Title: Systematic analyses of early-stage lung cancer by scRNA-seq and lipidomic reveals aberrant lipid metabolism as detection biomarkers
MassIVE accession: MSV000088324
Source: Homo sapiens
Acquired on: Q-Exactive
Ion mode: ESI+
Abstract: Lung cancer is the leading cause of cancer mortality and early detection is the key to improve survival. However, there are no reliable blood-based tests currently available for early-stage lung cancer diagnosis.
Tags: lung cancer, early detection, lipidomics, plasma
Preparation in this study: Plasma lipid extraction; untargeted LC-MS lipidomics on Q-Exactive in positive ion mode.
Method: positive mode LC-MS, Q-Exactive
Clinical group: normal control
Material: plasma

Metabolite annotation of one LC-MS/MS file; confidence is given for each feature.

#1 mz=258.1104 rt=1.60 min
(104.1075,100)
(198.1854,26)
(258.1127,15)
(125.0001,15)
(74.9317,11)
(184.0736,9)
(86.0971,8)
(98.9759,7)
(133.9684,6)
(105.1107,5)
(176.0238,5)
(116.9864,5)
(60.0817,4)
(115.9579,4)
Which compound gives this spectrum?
Ion formula C8H21NO6P+; adduct and structure open. Confidence 1.00.
Fragment ions: 258.1127 = C8H21NO6P+ (precursor); 184.0736 = C5H15NO4P+ (C3H6O2 lost); 125.0001 = C2H6O4P+; 104.1075 = C5H14NO+; 86.0971 = C5H12N+; 60.0817 = C3H10N+

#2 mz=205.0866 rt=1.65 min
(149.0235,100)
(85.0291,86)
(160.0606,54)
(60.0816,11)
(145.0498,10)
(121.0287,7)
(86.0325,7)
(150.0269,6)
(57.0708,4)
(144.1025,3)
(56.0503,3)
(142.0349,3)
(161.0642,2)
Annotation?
Ion formula C12H13O3+; adduct and structure open. Confidence 0.92.
Structure candidates for C12H14O4 [M+H-H2O]+, most likely first: Diethyl phthalate, CCOC(=O)c1ccccc1C(=O)OCC, p=0.09; Monobutyl phthalate, CCCCOC(=O)c1ccccc1C(=O)O, p=0.05; none of these, p=0.86
Fragment ions: 149.0235 = C8H5O3+ (C4H8 lost); 121.0287 = C7H5O2+ (C5H8O lost); 85.0291 = C4H5O2+; 57.0708 = C4H9+

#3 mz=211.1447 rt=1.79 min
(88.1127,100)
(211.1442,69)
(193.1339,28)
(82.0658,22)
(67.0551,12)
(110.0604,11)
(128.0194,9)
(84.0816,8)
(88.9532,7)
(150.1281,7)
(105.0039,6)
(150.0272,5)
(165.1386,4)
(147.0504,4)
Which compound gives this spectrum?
Ion formula C11H19N2O2+; adduct and structure open. Confidence 0.99.
Fragment ions: 211.1442 = C11H19N2O2+ (precursor); 193.1339 = C11H17N2O+ (H2O lost); 165.1386 = C10H17N2+ (CH2O2 lost); 150.1281 = C10H16N+ (CH3NO2 lost); 110.0604 = C6H8NO+; 88.1127 = C5H14N+; 84.0816 = C5H10N+; 82.0658 = C5H8N+; 67.0551 = C5H7+

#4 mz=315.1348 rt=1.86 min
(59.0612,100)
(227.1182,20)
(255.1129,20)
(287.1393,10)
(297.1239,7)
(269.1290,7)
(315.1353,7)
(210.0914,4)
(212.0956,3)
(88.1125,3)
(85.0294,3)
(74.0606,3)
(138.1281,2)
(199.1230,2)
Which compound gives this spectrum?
Best ion formula, uncertain: C17H19N2O4+. Confidence 0.72.
Structure candidates for C17H18N2O4 [M+H]+, most likely first: C=CC1=C(C)C(=O)NC1=Cc1[nH]c(C=O)c(CCC(=O)O)c1C, p=0.06; DMCM, CCc1c(C(=O)OC)ncc2[nH]c3cc(OC)c(OC)cc3c12, p=0.05; C=CC1=C(C)C(=Cc2[nH]c(C=O)c(CCC(=O)O)c2C)NC1=O, p=0.04; none of these, p=0.85
Fragment ions: 315.1353 = C17H19N2O4+ (precursor); 297.1239 = C17H17N2O3+ (H2O lost); 287.1393 = C16H19N2O3+ (CO lost); 269.1290 = C16H17N2O2+ (CH2O2 lost); 255.1129 = C15H15N2O2+ (C2H4O2 lost); 227.1182 = C14H15N2O+ (C3H4O3 lost); 59.0612 = C2H7N2+

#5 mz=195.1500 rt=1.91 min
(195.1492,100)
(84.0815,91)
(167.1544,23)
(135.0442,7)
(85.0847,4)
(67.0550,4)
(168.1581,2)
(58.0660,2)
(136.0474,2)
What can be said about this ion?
Ion formula C11H19N2O+; adduct and structure open. Confidence 0.99.
Fragment ions: 195.1492 = C11H19N2O+ (precursor); 167.1544 = C10H19N2+ (CO lost); 84.0815 = C5H10N+; 67.0550 = C5H7+

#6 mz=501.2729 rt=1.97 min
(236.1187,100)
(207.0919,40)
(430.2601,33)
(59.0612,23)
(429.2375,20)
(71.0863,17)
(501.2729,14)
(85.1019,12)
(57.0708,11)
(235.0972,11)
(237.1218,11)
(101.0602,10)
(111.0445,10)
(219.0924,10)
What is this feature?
Likely formula C27H32N8O2 ([M+H]+, ion C27H33N8O2+). Confidence 0.90.
Fragment ions: 501.2729 = C27H33N8O2+ (precursor); 430.2601 = C26H32N5O+ (CHN3O lost); 236.1187 = C15H14N3+; 219.0924 = C15H11N2+; 207.0919 = C14H11N2+; 111.0445 = C6H7O2+; 101.0602 = C5H9O2+; 85.1019 = C6H13+; 71.0863 = C5H11+; 59.0612 = C2H7N2+; 57.0708 = C4H9+

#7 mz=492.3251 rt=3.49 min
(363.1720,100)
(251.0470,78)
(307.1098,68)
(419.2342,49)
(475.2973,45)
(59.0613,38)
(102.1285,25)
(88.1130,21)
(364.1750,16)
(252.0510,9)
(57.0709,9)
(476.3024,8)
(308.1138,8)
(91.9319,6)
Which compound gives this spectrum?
Ion formula C28H47NO4P+; adduct and structure open. Class: Organic phosphoric acids and derivatives. Confidence 0.98.
Fragment ions: 475.2973 = C28H44O4P+ (NH3 lost); 419.2342 = C24H36O4P+ (C4H11N lost); 363.1720 = C20H28O4P+; 307.1098 = C16H20O4P+; 251.0470 = C12H12O4P+; 57.0709 = C4H9+

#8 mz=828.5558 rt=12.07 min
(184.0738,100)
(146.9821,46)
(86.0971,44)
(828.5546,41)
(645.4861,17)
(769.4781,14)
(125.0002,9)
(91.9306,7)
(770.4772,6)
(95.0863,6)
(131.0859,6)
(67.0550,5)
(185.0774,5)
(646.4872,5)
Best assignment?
Ion formula C46H80NNaO8P+; adduct and structure open. Class: Glycerophospholipids. This ion alone may not settle the call. Confidence 0.92.
Fragment ions: 828.5546 = C46H80NNaO8P+ (precursor); 770.4772 = C42H70NNaO8P+ (C4H10 lost); 769.4781 = C43H71NaO8P+ (C3H9N lost); 146.9821 = C2H5NaO4P+; 131.0859 = C10H11+; 95.0863 = C7H11+; 86.0971 = C5H12N+; 67.0550 = C5H7+

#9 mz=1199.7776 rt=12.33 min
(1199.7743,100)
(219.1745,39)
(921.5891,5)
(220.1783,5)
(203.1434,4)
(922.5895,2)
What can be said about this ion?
C73H108O12, seen as [M+Na]+; assigned to Antioxidant 1010, CC(C)(C)c1cc(CCC(=O)OCC(COC(=O)CCc2cc(C(C)(C)C)c(O)c(C(C)(C)C)c2)(COC(=O)CCc2cc(C(C)(C)C)c(O)c(C(C)(C)C)c2)COC(=O)CCc2cc(C(C)(C)C)c(O)c(C(C)(C)C)c2)cc(C(C)(C)C)c1O. Confidence 0.96.
Structure candidates for C73H108O12 [M+Na]+, most likely first: Antioxidant 1010, CC(C)(C)c1cc(CCC(=O)OCC(COC(=O)CCc2cc(C(C)(C)C)c(O)c(C(C)(C)C)c2)(COC(=O)CCc2cc(C(C)(C)C)c(O)c(C(C)(C)C)c2)COC(=O)CCc2cc(C(C)(C)C)c(O)c(C(C)(C)C)c2)cc(C(C)(C)C)c1O, p=0.96; none of these, p=0.04
Fragment ions: 1199.7743 = C73H108NaO12+ (precursor); 203.1434 = C14H19O+

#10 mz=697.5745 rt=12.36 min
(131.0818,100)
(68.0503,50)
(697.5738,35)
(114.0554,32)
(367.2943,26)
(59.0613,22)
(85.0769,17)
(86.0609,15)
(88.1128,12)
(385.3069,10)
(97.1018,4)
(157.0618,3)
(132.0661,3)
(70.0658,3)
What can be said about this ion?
Level 4: C40H76N2O7 | [M+H]+.
Fragment ions: 697.5738 = C40H77N2O7+ (precursor); 385.3069 = C21H41N2O4+; 131.0818 = C5H11N2O2+; 114.0554 = C5H8NO2+; 88.1128 = C5H14N+; 86.0609 = C4H8NO+; 85.0769 = C4H9N2+; 68.0503 = C4H6N+; 59.0613 = C2H7N2+

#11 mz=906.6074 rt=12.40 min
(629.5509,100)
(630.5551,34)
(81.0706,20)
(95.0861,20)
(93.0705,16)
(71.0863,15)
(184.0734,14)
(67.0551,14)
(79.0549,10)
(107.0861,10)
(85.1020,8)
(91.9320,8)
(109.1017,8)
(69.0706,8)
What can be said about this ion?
Fragments are those of a phosphatidylinositol. Mass fits PI 38:3, C47H85O13P, as [M+NH4]+.
Fragment ions: 629.5509 = C41H73O4+; 109.1017 = C8H13+; 107.0861 = C8H11+; 95.0861 = C7H11+; 93.0705 = C7H9+; 85.1020 = C6H13+; 81.0706 = C6H9+; 79.0549 = C6H7+; 71.0863 = C5H11+; 69.0706 = C5H9+; 67.0551 = C5H7+

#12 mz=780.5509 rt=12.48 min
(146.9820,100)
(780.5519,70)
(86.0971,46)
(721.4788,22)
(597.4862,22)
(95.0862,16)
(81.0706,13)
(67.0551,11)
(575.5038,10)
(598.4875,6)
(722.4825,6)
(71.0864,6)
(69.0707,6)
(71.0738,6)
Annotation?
Ion formula C42H80NNaO8P+; adduct and structure open. Class: Glycerophospholipids. Confidence 0.96.
Fragment ions: 780.5519 = C42H80NNaO8P+ (precursor); 721.4788 = C39H71NaO8P+ (C3H9N lost); 146.9820 = C2H5NaO4P+; 95.0862 = C7H11+; 86.0971 = C5H12N+; 81.0706 = C6H9+; 71.0864 = C5H11+; 69.0707 = C5H9+; 67.0551 = C5H7+

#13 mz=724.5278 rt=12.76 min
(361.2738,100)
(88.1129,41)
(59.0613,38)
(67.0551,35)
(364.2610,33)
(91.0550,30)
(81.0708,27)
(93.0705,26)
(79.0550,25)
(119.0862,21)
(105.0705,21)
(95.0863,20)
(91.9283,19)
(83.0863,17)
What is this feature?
Ion formula C41H75NO7P+; adduct and structure open. Class: Glycerophospholipids. Confidence 0.99.
Fragment ions: 364.2610 = C18H39NO4P+; 361.2738 = C23H37O3+; 119.0862 = C9H11+; 105.0705 = C8H9+; 95.0863 = C7H11+; 93.0705 = C7H9+; 91.0550 = C7H7+; 88.1129 = C5H14N+; 83.0863 = C6H11+; 81.0708 = C6H9+; 79.0550 = C6H7+; 67.0551 = C5H7+

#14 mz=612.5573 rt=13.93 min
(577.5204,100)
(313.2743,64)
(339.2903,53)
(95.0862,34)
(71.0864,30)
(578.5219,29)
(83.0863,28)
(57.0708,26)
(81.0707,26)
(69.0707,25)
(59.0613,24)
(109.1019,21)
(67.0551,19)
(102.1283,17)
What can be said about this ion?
Ion formula C37H74NO5+; adduct and structure open. Class: Glycerolipids. Confidence 1.00.
Fragment ions: 577.5204 = C37H69O4+ (H2O + NH3 lost); 339.2903 = C21H39O3+; 313.2743 = C19H37O3+; 109.1019 = C8H13+; 95.0862 = C7H11+; 83.0863 = C6H11+; 81.0707 = C6H9+; 71.0864 = C5H11+; 69.0707 = C5H9+; 67.0551 = C5H7+; 57.0708 = C4H9+

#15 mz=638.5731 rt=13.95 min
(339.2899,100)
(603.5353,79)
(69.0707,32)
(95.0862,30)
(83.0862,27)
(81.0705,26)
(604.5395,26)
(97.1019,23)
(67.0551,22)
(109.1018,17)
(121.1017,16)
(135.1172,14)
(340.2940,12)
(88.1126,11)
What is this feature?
Ion formula C39H76NO5+; adduct and structure open. Class: Glycerolipids. Confidence 1.00.
Fragment ions: 603.5353 = C39H71O4+ (H2O + NH3 lost); 339.2899 = C21H39O3+; 135.1172 = C10H15+; 121.1017 = C9H13+; 109.1018 = C8H13+; 97.1019 = C7H13+; 95.0862 = C7H11+; 83.0862 = C6H11+; 81.0705 = C6H9+; 69.0707 = C5H9+; 67.0551 = C5H7+

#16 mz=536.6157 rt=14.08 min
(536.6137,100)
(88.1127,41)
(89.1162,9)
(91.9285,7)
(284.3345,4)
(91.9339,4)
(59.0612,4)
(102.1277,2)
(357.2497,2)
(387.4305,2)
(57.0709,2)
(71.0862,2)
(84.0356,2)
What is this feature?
Ion formula C37H78N+; adduct and structure open. Class: Organonitrogen compounds. Confidence 0.95.
Fragment ions: 536.6137 = C37H78N+ (precursor); 284.3345 = C19H42N+; 102.1277 = C6H16N+; 88.1127 = C5H14N+; 71.0862 = C5H11+; 57.0709 = C4H9+

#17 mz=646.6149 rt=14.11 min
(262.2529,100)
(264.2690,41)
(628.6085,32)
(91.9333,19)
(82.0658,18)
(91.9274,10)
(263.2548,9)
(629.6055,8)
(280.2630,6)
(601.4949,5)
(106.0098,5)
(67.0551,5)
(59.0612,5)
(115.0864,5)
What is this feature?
Likely formula C42H79NO3 ([M+H]+, ion C42H80NO3+). Class: Sphingolipids. Confidence 0.93.
Fragment ions: 628.6085 = C42H78NO2+ (H2O lost); 280.2630 = C18H34NO+; 264.2690 = C18H34N+; 262.2529 = C18H32N+; 82.0658 = C5H8N+; 67.0551 = C5H7+

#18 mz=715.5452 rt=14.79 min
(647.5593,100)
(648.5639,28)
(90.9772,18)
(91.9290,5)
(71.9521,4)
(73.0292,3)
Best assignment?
Unknown.

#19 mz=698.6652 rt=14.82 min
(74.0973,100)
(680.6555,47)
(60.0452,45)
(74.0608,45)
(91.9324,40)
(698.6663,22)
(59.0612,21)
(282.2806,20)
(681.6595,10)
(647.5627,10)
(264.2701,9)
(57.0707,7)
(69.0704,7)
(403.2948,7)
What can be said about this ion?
Likely formula C43H87NO5 ([M+H]+, ion C43H88NO5+). Class: Sphingolipids. Confidence 0.91.
Fragment ions: 698.6663 = C43H88NO5+ (precursor); 680.6555 = C43H86NO4+ (H2O lost); 282.2806 = C18H36NO+; 264.2701 = C18H34N+; 74.0973 = C4H12N+; 74.0608 = C3H8NO+; 69.0704 = C5H9+; 60.0452 = C2H6NO+; 57.0707 = C4H9+

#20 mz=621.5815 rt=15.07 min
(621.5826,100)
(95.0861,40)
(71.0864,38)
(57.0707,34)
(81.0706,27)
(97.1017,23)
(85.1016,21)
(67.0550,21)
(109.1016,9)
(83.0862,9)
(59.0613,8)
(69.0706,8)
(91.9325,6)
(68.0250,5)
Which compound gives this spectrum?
Best ion formula, uncertain: C40H77O4+.
Fragment ions: 621.5826 = C40H77O4+ (precursor); 109.1016 = C8H13+; 97.1017 = C7H13+; 95.0861 = C7H11+; 85.1016 = C6H13+; 83.0862 = C6H11+; 81.0706 = C6H9+; 71.0864 = C5H11+; 69.0706 = C5H9+; 67.0550 = C5H7+; 57.0707 = C4H9+

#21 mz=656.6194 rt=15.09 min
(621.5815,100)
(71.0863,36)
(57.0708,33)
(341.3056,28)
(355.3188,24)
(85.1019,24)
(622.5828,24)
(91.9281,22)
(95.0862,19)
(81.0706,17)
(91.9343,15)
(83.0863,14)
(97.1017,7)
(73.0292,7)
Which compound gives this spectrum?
Ion formula C40H82NO5+; adduct and structure open. Class: Glycerolipids. Confidence 1.00.
Fragment ions: 621.5815 = C40H77O4+ (H2O + NH3 lost); 341.3056 = C21H41O3+; 97.1017 = C7H13+; 95.0862 = C7H11+; 85.1019 = C6H13+; 83.0863 = C6H11+; 81.0706 = C6H9+; 73.0292 = C3H5O2+; 71.0863 = C5H11+; 57.0708 = C4H9+

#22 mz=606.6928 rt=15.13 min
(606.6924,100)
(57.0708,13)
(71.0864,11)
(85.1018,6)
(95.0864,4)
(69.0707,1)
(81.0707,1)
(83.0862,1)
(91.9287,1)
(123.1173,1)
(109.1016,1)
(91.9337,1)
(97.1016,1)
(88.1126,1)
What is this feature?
Ion formula C42H88N+; adduct and structure open. Confidence 0.99.
Fragment ions: 606.6924 = C42H88N+ (precursor); 97.1016 = C7H13+; 88.1126 = C5H14N+; 85.1018 = C6H13+; 83.0862 = C6H11+; 71.0864 = C5H11+; 69.0707 = C5H9+; 57.0708 = C4H9+

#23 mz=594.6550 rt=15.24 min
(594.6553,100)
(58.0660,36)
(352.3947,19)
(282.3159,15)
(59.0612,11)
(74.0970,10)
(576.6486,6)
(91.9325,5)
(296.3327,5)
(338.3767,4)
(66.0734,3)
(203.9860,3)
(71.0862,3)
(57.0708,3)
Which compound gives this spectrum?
Ion formula C40H84NO+; adduct and structure open. Confidence 0.94.
Fragment ions: 594.6553 = C40H84NO+ (precursor); 576.6486 = C40H82N+ (H2O lost); 352.3947 = C24H50N+; 296.3327 = C20H42N+; 282.3159 = C19H40N+; 74.0970 = C4H12N+; 71.0862 = C5H11+; 58.0660 = C3H8N+; 57.0708 = C4H9+

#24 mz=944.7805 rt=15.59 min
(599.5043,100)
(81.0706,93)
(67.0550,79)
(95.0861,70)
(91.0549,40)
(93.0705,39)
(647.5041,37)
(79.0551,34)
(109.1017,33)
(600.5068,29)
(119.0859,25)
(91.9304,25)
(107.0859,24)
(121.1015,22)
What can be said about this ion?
Likely formula C61H98O6 ([M+NH4]+, ion C61H102NO6+). Class: Glycerolipids. Confidence 0.99.
Fragment ions: 647.5041 = C43H67O4+; 599.5043 = C39H67O4+; 121.1015 = C9H13+; 119.0859 = C9H11+; 109.1017 = C8H13+; 107.0859 = C8H11+; 95.0861 = C7H11+; 93.0705 = C7H9+; 91.0549 = C7H7+; 81.0706 = C6H9+; 79.0551 = C6H7+; 67.0550 = C5H7+

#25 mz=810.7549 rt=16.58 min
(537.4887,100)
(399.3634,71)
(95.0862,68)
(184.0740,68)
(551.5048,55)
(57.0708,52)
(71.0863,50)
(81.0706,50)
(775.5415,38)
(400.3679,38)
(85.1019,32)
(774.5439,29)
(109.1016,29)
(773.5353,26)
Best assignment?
Level 3: TG 47:0 | C50H96O6 | [M+NH4]+.
Fragment ions: 551.5048 = C35H67O4+; 537.4887 = C34H65O4+; 399.3634 = C28H47O+; 109.1016 = C8H13+; 95.0862 = C7H11+; 85.1019 = C6H13+; 81.0706 = C6H9+; 71.0863 = C5H11+; 57.0708 = C4H9+

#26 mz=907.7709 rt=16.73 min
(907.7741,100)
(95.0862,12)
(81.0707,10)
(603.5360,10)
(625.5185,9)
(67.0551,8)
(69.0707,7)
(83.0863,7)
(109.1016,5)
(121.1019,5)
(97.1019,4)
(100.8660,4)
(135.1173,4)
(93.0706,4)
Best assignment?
Likely formula C57H104O6 ([M+Na]+, ion C57H104NaO6+). Class: Glycerolipids. Confidence 0.95.
Fragment ions: 907.7741 = C57H104NaO6+ (precursor); 135.1173 = C10H15+; 121.1019 = C9H13+; 109.1016 = C8H13+; 97.1019 = C7H13+; 95.0862 = C7H11+; 93.0706 = C7H9+; 83.0863 = C6H11+; 81.0707 = C6H9+; 69.0707 = C5H9+; 67.0551 = C5H7+

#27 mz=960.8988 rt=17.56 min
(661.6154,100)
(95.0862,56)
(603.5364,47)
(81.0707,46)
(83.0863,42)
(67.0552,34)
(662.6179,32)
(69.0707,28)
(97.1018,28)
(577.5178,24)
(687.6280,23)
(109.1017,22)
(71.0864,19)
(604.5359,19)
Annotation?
triacylglycerol; TG 58:2; C61H114O6; [M+NH4]+.
Fragment ions: 687.6280 = C45H83O4+; 661.6154 = C43H81O4+; 604.5359 = C38H70NO4+; 603.5364 = C39H71O4+; 577.5178 = C37H69O4+; 109.1017 = C8H13+; 97.1018 = C7H13+; 95.0862 = C7H11+; 83.0863 = C6H11+; 81.0707 = C6H9+; 71.0864 = C5H11+; 69.0707 = C5H9+; 67.0552 = C5H7+

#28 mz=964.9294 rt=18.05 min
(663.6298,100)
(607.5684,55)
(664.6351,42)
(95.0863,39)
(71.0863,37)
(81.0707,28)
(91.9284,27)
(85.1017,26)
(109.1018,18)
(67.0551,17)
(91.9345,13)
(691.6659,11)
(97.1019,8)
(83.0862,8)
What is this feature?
Lipid: TG 58:0 (C61H118O6, [M+NH4]+). Only the total of carbons and double bonds is known.
Fragment ions: 691.6659 = C45H87O4+; 663.6298 = C43H83O4+; 607.5684 = C39H75O4+; 109.1018 = C8H13+; 97.1019 = C7H13+; 95.0863 = C7H11+; 85.1017 = C6H13+; 83.0862 = C6H11+; 81.0707 = C6H9+; 71.0863 = C5H11+; 67.0551 = C5H7+
